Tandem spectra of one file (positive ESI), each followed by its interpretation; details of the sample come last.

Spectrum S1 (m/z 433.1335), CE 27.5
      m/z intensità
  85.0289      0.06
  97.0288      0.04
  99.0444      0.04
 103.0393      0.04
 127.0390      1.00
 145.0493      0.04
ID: Peaks explained: 127.0390 C6H7O3+, 85.0289 C4H5O2+. Likely formula C18H24O12 ([M+H]+, ion C18H25O12+). Likely class: Saccharolipids. Confidence 0.97.
Possible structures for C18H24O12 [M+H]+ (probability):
- 0.30 Licoagroside B, Cc1occc(=O)c1OC1OC(COC(=O)CC(C)(O)CC(=O)O)C(O)C(O)C1O
- 0.70 none of these

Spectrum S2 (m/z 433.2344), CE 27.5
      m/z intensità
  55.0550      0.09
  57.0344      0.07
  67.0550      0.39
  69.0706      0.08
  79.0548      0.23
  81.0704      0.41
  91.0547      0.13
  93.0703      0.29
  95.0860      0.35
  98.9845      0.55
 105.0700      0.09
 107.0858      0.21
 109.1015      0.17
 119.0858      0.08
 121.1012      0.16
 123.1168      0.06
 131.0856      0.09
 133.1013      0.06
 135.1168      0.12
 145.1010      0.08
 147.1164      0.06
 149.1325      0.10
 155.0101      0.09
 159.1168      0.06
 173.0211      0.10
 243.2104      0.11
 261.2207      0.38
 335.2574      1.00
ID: Peaks explained: 335.2574 C21H35O3+, 98.9845 H4O4P+, 81.0704 C6H9+, 67.0550 C5H7+. Likely formula C21H37O7P ([M+H]+, ion C21H38O7P+). Likely class: Glycerophospholipids. Confidence 0.92.

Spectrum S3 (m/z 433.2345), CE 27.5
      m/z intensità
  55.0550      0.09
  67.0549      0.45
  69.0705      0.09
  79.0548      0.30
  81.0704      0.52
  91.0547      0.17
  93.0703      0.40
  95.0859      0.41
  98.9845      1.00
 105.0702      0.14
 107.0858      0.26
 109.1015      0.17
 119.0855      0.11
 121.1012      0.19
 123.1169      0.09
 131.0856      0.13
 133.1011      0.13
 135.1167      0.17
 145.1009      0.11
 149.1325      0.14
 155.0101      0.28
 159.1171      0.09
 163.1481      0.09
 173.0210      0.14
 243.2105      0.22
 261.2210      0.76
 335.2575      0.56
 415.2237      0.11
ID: Fragment formulas: 335.2575 C21H35O3+, 261.2210 C18H29O+, 98.9845 H4O4P+. Likely formula C21H37O7P ([M+H]+, ion C21H38O7P+). Likely class: Glycerophospholipids. Confidence 0.92.

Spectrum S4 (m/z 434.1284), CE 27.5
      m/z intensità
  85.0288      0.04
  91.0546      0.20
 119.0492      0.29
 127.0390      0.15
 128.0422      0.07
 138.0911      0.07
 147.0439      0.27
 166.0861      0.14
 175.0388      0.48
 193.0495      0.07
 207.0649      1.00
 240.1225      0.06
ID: Fragments: 207.0649 C11H11O4+, 175.0388 C10H7O3+. The ion is C17H24NO12+. Likely class: Organooxygen compounds. Confidence 0.99.

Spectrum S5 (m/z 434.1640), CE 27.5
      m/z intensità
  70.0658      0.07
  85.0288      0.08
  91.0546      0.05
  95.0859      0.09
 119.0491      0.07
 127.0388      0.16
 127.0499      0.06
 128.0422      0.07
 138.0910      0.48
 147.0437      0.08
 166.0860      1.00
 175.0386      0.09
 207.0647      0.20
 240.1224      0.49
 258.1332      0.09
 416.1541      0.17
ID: Fragment formulas: 240.1224 C12H18NO4+, 207.0647 C11H11O4+, 166.0860 C9H12NO2+, 138.0910 C8H12NO+. Formula only (level 4): ion C18H28NO11+; adduct uncertain.

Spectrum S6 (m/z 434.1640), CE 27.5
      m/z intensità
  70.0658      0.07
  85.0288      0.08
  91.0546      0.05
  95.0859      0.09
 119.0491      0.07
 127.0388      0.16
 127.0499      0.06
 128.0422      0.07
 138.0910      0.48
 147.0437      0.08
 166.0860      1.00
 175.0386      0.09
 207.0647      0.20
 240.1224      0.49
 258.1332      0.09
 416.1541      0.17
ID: Peaks explained: 240.1224 C12H18NO4+, 166.0860 C9H12NO2+. Formula only (level 4): ion C18H28NO11+; adduct uncertain.

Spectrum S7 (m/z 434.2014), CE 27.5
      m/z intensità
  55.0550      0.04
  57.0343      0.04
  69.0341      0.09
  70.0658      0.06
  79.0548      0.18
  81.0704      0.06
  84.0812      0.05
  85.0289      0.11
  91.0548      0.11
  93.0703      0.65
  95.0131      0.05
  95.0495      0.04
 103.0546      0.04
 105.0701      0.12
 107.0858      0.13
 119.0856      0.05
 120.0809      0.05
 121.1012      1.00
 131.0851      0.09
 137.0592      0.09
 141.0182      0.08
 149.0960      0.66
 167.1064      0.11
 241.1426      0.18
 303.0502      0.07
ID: Likely formula C19H28O10 ([M+NH4]+, ion C19H32NO10+). Confidence 0.98.

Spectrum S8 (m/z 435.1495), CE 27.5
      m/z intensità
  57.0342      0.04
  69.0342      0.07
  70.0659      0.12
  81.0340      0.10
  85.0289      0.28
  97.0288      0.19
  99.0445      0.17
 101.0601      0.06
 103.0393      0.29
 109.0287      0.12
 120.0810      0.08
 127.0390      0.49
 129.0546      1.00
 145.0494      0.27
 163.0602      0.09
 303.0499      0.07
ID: Fragments: 129.0546 C6H9O3+, 127.0390 C6H7O3+, 103.0393 C4H7O3+, 85.0289 C4H5O2+. Formula C18H26O12 ([M+H]+), rings plus double bonds: 6. No structure assigned.

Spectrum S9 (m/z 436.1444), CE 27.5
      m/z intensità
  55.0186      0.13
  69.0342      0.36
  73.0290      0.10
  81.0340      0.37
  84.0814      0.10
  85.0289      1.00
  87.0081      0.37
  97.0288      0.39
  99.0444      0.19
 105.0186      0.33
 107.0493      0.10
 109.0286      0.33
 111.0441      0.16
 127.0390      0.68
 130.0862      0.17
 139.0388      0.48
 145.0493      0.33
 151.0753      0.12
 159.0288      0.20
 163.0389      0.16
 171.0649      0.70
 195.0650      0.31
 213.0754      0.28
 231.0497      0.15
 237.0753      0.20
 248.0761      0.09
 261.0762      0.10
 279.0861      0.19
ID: The ion is C17H26NO12+. Likely class: Organooxygen compounds. Confidence 0.99.

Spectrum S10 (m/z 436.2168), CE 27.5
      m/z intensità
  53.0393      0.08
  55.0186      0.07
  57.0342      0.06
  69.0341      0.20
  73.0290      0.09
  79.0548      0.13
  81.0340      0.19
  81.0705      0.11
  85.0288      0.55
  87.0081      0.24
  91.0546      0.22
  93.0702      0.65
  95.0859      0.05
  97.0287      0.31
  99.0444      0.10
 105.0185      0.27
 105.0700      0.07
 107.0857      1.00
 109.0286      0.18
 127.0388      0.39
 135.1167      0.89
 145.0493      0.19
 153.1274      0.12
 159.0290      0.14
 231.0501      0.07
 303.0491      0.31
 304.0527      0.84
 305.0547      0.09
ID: Fragment formulas: 135.1167 C10H15+, 107.0857 C8H11+, 93.0702 C7H9+, 85.0288 C4H5O2+. Likely formula C19H30O10 ([M+NH4]+, ion C19H34NO10+). Confidence 0.96.
Possible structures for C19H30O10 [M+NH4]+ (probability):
- 0.10 CC(C)C1=CC(OC2OC(COC(=O)CC(=O)O)C(O)C(O)C2O)C(C)(O)CC1
- 0.04 CC(C)C1=C(OC2OC(COC(=O)CC(=O)O)C(O)C(O)C2O)CC(C)(O)CC1
- 0.86 none of these

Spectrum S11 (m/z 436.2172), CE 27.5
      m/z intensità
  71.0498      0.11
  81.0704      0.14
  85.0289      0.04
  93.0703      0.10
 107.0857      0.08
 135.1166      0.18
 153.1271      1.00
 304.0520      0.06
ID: Likely formula C19H30O10 ([M+NH4]+, ion C19H34NO10+). Confidence 1.00.

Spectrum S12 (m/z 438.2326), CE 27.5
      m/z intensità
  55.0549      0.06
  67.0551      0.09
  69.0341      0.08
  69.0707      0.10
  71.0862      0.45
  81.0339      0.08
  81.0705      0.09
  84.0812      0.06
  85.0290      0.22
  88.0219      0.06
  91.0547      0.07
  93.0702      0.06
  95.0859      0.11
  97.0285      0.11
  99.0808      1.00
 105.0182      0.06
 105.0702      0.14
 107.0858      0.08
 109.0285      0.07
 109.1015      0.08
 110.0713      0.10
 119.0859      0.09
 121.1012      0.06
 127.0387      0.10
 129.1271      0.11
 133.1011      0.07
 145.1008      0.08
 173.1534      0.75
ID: Likely formula C19H32O10 ([M+NH4]+, ion C19H36NO10+). Confidence 0.93.

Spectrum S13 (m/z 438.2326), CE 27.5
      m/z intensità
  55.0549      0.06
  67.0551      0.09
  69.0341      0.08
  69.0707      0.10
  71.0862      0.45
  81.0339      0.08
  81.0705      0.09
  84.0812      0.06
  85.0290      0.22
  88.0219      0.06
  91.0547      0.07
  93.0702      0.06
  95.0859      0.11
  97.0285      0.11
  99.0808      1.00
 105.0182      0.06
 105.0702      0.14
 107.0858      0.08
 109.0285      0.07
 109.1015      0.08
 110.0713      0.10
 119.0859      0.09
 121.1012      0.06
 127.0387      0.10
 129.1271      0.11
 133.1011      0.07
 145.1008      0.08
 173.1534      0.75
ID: Fragments: 173.1534 C10H21O2+, 99.0808 C6H11O+. Likely formula C19H32O10 ([M+NH4]+, ion C19H36NO10+). Confidence 0.93.

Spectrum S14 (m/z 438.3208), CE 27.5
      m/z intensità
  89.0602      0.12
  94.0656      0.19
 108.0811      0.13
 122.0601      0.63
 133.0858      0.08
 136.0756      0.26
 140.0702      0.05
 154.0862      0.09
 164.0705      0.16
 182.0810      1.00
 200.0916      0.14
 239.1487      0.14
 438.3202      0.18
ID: Assigned ions: 182.0810 C9H12NO3+, 136.0756 C8H10NO+, 122.0601 C7H8NO+. Tentative composition C25H44NO5+. Confidence 0.83.

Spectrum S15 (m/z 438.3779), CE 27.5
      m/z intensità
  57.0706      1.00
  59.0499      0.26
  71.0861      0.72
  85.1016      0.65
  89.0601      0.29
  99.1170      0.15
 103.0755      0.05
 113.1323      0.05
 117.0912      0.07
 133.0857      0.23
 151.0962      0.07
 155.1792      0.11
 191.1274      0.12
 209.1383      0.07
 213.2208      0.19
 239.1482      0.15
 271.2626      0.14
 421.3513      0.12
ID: Fragments: 71.0861 C5H11+, 57.0706 C4H9+. Likely formula C23H48O6 ([M+NH4]+, ion C23H52NO6+). Confidence 0.92.
Possible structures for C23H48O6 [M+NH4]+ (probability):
- 0.16 CCCCCCCCCCOCC(C)OCC(C)OCC(C)OCCOCCO (in silico)
- 0.84 none of these

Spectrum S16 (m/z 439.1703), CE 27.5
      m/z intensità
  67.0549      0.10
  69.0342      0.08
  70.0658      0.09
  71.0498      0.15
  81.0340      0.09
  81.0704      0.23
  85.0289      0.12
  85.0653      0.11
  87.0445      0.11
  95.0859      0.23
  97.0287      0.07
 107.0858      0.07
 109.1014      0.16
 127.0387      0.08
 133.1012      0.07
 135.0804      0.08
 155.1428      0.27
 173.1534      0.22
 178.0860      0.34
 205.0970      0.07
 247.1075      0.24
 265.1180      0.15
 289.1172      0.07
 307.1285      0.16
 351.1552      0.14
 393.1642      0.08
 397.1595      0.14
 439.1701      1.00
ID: Peaks explained: 178.0860 C10H12NO2+, 155.1428 C10H19O+. Tentative composition C20H27N2O9+. Confidence 0.58.

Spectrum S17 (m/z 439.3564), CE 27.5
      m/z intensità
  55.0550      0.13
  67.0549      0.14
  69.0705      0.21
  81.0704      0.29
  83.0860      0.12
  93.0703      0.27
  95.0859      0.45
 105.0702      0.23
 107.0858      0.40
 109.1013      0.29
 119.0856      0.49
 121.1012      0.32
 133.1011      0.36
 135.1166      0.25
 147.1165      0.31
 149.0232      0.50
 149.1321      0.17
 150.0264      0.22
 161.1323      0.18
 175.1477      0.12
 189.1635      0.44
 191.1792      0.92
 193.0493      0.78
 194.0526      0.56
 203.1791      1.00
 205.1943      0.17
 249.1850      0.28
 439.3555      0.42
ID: Assigned ions: 203.1791 C15H23+, 191.1792 C14H23+, 119.0856 C9H11+. The ion is C30H47O2+. Likely class: Prenol lipids. Confidence 1.00.

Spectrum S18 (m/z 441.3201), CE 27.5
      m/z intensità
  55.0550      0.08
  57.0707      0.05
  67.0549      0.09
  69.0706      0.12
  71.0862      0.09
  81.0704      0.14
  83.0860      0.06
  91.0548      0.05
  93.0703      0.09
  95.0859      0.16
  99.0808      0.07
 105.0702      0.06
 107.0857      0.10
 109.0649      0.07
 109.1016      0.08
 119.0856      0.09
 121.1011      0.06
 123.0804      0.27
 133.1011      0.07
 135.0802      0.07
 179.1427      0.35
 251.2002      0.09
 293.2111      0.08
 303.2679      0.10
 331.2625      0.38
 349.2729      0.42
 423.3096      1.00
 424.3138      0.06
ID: Assigned ions: 423.3096 C25H43O5+, 349.2729 C22H37O3+. Likely formula C25H44O6 ([M+H]+, ion C25H45O6+). Confidence 0.94.
Possible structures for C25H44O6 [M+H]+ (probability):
- 0.11 2,3-dihydroxypropyl (Z)-9,10-diacetyloctadec-9-enoate, CCCCCCCCC(C(C)=O)=C(CCCCCCCC(=O)OCC(O)CO)C(C)=O
- 0.89 none of these

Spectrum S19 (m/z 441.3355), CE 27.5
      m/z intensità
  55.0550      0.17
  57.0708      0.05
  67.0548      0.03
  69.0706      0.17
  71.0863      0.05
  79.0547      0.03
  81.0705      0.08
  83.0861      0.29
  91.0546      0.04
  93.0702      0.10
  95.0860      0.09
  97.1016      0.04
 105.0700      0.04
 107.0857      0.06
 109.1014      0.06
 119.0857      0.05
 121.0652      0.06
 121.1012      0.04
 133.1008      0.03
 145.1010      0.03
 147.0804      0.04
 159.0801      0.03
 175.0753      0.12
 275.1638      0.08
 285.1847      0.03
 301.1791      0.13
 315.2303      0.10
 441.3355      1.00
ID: Fragment formulas: 301.1791 C19H25O3+, 175.0753 C11H11O2+, 93.0702 C7H9+, 83.0861 C6H11+, 69.0706 C5H9+, 55.0550 C4H7+. The ion is C29H45O3+. Confidence 0.93.

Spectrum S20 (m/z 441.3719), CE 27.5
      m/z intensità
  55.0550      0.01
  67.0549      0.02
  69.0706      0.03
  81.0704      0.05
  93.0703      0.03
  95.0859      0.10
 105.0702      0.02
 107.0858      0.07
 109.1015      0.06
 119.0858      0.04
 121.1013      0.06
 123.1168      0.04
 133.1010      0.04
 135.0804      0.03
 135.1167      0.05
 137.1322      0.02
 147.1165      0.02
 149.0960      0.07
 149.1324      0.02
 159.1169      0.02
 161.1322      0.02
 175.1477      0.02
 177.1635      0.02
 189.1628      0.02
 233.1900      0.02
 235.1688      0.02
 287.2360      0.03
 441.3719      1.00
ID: Fragment formulas: 149.0960 C10H13O+, 121.1013 C9H13+, 107.0858 C8H11+, 95.0859 C7H11+. Likely formula C30H48O2 ([M+H]+, ion C30H49O2+). Likely class: Prenol lipids. Confidence 0.81.
Possible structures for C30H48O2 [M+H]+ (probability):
- 0.08 allobetulone, CC1(C)CCC23CCC4(C)C(CCC5C6(C)CCC(=O)C(C)(C)C6CCC54C)C2C1OC3
- 0.06 Canophyllal, CC1C(=O)CCC2C1(C)CCC1C2(C)CCC2(C)C3CC(C)(C)CCC3(C=O)CCC12C
- 0.86 none of these

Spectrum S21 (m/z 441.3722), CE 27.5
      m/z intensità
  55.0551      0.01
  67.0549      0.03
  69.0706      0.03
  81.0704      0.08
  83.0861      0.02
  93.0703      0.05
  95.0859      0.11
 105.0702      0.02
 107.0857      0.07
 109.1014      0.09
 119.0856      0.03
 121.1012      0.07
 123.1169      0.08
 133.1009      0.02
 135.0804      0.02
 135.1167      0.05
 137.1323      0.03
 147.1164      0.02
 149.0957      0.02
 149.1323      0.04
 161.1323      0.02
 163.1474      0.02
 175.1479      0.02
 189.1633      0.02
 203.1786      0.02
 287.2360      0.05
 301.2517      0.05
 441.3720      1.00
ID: Assigned ions: 109.1014 C8H13+, 95.0859 C7H11+, 81.0704 C6H9+. Likely formula C30H48O2 ([M+H]+, ion C30H49O2+). Likely class: Prenol lipids. Confidence 0.82.
Possible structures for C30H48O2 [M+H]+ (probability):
- 0.08 allobetulone, CC1(C)CCC23CCC4(C)C(CCC5C6(C)CCC(=O)C(C)(C)C6CCC54C)C2C1OC3
- 0.06 Canophyllal, CC1C(=O)CCC2C1(C)CCC1C2(C)CCC2(C)C3CC(C)(C)CCC3(C=O)CCC12C
- 0.86 none of these

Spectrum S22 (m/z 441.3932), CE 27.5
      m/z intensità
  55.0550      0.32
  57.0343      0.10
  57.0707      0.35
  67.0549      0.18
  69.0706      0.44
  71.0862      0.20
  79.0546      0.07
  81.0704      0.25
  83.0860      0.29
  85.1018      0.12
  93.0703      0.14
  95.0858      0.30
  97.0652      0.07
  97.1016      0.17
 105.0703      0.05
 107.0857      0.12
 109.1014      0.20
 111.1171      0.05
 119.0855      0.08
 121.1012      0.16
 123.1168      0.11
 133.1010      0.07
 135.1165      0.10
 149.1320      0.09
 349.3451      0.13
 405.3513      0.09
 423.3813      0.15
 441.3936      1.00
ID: Peaks explained: 69.0706 C5H9+, 57.0707 C4H9+. Likely formula C27H52O4 ([M+H]+, ion C27H53O4+). Likely class: Fatty Acyls. Confidence 0.96.

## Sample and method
Source given for the study: Pithecellobium dulce
Acquired on: Q Exactive
Dataset: Reference metabolome of Pithecellobium dulce, several tissues, redundant spectra removed
